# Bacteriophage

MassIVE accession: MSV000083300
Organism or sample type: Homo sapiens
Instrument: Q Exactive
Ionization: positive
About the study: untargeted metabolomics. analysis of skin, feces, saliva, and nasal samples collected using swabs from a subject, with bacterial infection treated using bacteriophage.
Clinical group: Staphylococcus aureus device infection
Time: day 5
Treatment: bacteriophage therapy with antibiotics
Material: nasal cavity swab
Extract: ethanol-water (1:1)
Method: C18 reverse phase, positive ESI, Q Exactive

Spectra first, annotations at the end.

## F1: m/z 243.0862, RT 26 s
81.034 11 C5H5O+ loss of C6H10O5
111.044 22 C6H7O2+ loss of C5H8O4
125.023 37 C6H5O3+ loss of C5H10O3
137.059 19 C8H9O2+ loss of C3H6O4
153.054 25 C8H9O3+ loss of C3H6O3
161.060 12 C10H9O2+ loss of CH6O4
163.028 12
179.070 14 C10H11O3+ loss of CH2O2 + H2O
207.065 14 C11H11O4+ loss of 2 H2O
243.086 100 precursor
## F2: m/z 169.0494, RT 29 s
81.034 18 C5H5O+ loss of C3H4O3
83.049 61 C5H7O+ loss of C3H2O3
85.028 43 C4H5O2+ loss of C4H4O2
109.028 22 C6H5O2+ loss of C2H4O2
109.065 14
111.044 15 C6H7O2+ loss of C2H2O2
123.044 34 C7H7O2+ loss of CH2O2
141.055 25 C7H9O3+ loss of CO
151.039 72 C8H7O3+ loss of H2O
169.049 100 precursor
## F3: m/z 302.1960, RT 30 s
57.070 5 C4H9+
85.029 7 C4H5O2+
102.091 100 C5H12NO+
123.117 24 C9H15+ loss of C6H13NO5
128.107 5 C7H14NO+ loss of C8H14O4
140.034 74 C6H6NO3+ loss of C9H22O2
145.050 12 C6H9O4+ loss of C9H19NO
162.076 9 C6H12NO4+ loss of C9H16O
202.107 42 C9H16NO4+ loss of C6H12O
302.196 96 precursor
## F4: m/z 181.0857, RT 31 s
93.070 33 C7H9+ loss of C3H4O3
95.049 27 C6H7O+ loss of C4H6O2
99.044 31 C5H7O2+ loss of C5H6O
121.065 38 C8H9O+ loss of C2H4O2
135.044 30 C8H7O2+ loss of C2H6O
135.080 100 C9H11O+ loss of CH2O2
137.060 62 C8H9O2+ loss of C2H4O
139.075 41 C8H11O2+ loss of C2H2O
163.075 58 C10H11O2+ loss of H2O
181.086 85 precursor
## F5: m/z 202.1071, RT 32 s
71.049 11 C4H7O+ loss of C5H9NO3
86.060 70 C4H8NO+ loss of C5H8O3
87.044 6 C4H7O2+ loss of C5H9NO2
98.060 4 C5H8NO+ loss of C4H8O3
99.044 100 C5H7O2+ loss of C4H9NO2
104.071 23 C4H10NO2+ loss of C5H6O2
156.138 9
166.086 5 C9H12NO2+ loss of 2 H2O
184.098 7 C9H14NO3+ loss of H2O
202.107 9 precursor
## F6: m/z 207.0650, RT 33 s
123.044 43 C7H7O2+ loss of C4H4O2
133.065 12 C9H9O+ loss of C2H2O3
143.049 18 C10H7O+ loss of CH2O2 + H2O
147.044 21 C9H7O2+ loss of C2H4O2
161.060 100 C10H9O2+ loss of CH2O2
161.096 12
177.055 14 C10H9O3+ loss of CH2O
179.071 17 C10H11O3+ loss of CO
189.054 15 C11H9O3+ loss of H2O
207.064 50 precursor
## F7: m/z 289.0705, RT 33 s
111.044 18 C6H7O2+ loss of C9H6O4
123.044 38 C7H7O2+ loss of C8H6O4
127.039 15 C6H7O3+ loss of C9H6O3
135.044 100 C8H7O2+ loss of C7H6O4
139.039 51 C7H7O3+ loss of C8H6O3
149.023 14 C8H5O3+ loss of C7H8O3
151.039 19 C8H7O3+ loss of C7H6O3
191.060 28
209.070 13
271.016 28
## F8: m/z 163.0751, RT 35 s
105.033 100 C7H5O+ loss of C3H6O
107.049 9 C7H7O+ loss of C3H4O
107.086 9 C8H11+ loss of C2O2
116.966 8
117.070 9 C9H9+ loss of CH2O2
121.065 8 C8H9O+ loss of C2H2O
135.044 16 C8H7O2+ loss of C2H4
135.080 27 C9H11O+ loss of CO
139.982 15
163.075 63 precursor
## F9: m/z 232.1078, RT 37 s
81.045 11 C4H5N2+ loss of C8H9NO2
81.894 4
90.083 5
94.065 43 C6H8N+ loss of C6H6N2O2
95.060 36 C5H7N2+ loss of C7H7NO2
98.068 5
108.081 5 C7H10N+ loss of C5H4N2O2
188.118 100 C11H14N3+ loss of CO2
232.110 33 precursor
## F10: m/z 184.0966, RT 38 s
69.034 5 C4H5O+ loss of C5H9NO2
86.060 4 C4H8NO+ loss of C5H6O2
87.044 38 C4H7O2+ loss of C5H7NO
98.060 100 C5H8NO+ loss of C4H6O2
138.091 42 C8H12NO+ loss of CH2O2
166.086 73 C9H12NO2+ loss of H2O
184.097 29 precursor
## F11: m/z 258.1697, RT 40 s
58.066 61 C3H8N+
81.070 11 C6H9+ loss of C7H15NO4
84.081 8 C5H10N+ loss of C8H14O4
123.117 36 C9H15+ loss of C4H9NO4
258.170 100 precursor
## F12: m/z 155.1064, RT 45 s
85.065 21 C5H9O+ loss of C4H6O
95.049 27 C6H7O+ loss of C3H8O
95.085 40 C7H11+ loss of C2H4O2
97.065 95 C6H9O+ loss of C3H6O
99.044 62 C5H7O2+ loss of C4H8
109.065 25 C7H9O+ loss of C2H6O
111.044 30 C6H7O2+ loss of C3H8
113.964 22
137.096 21 C9H13O+ loss of H2O
155.107 100 precursor

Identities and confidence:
F1 (243.0862): The ion is C11H15O6+.
F2 (169.0494): The ion is C8H9O4+.
F3 (302.1960): The ion is C15H28NO5+.
Candidates for C15H27NO5 [M+H]+, with the chance of each: CC1(C)CC(O)CC(C)(C)N1CCOC(=O)CCC(=O)O 17%; CC1(C)CC(OC(=O)CCC(=O)O)CC(C)(C)N1CCO 5%; something else 78%
F4 (181.0857): The ion is C10H13O3+.
F5 (202.1071): The ion is C9H16NO4+. Class: Carboxylic acids and derivatives.
F6 (207.0650): The ion is C11H11O4+.
F7 (289.0705): Likely formula C15H12O6 ([M+H]+, ion C15H13O6+).
Candidates for C15H12O6 [M+H]+, with the chance of each: 2-(3,4-dihydroxyphenyl)-2H-chromene-3,5,7-triol, OC1=Cc2c(O)cc(O)cc2OC1c1ccc(O)c(O)c1 12%; Oc1ccc2c(c1)OC1c3c(O)cc(O)cc3OC2C1O 6%; 2-(2,6-dihydroxyphenyl)-5,7-dihydroxy-4H-chromen-3-one, O=C1Cc2c(O)cc(O)cc2OC1c1c(O)cccc1O 5%; something else 77%
F8 (163.0751): The ion is C10H11O2+.
F9 (232.1078): The ion is C12H14N3O2+.
F10 (184.0966): The ion is C9H14NO3+.
Candidates, with the chance of each: 4-(4-oxopentanoylamino)butanoic acid, CC(=O)CCC(=O)NCCCC(=O)O as [M+H-H2O]+ 31%; 4-(pent-4-ynoylamino)butanoic acid, C#CCCC(=O)NCCCC(=O)O as [M+H]+ 6%; something else 63%
F11 (258.1697): Likely formula C13H23NO4 ([M+H]+, ion C13H24NO4+).
Candidates for C13H23NO4 [M+H]+, with the chance of each: 4-oxo-4-(2,2,6,6-tetramethylpiperidin-4-yl)oxybutanoic acid, CC1(C)CC(OC(=O)CCC(=O)O)CC(C)(C)N1 39%; COC(=O)CC(=O)OC1CC(C)(C)NC(C)(C)C1 7%; something else 54%
F12 (155.1064): Likely formula C9H14O2 ([M+H]+, ion C9H15O2+).
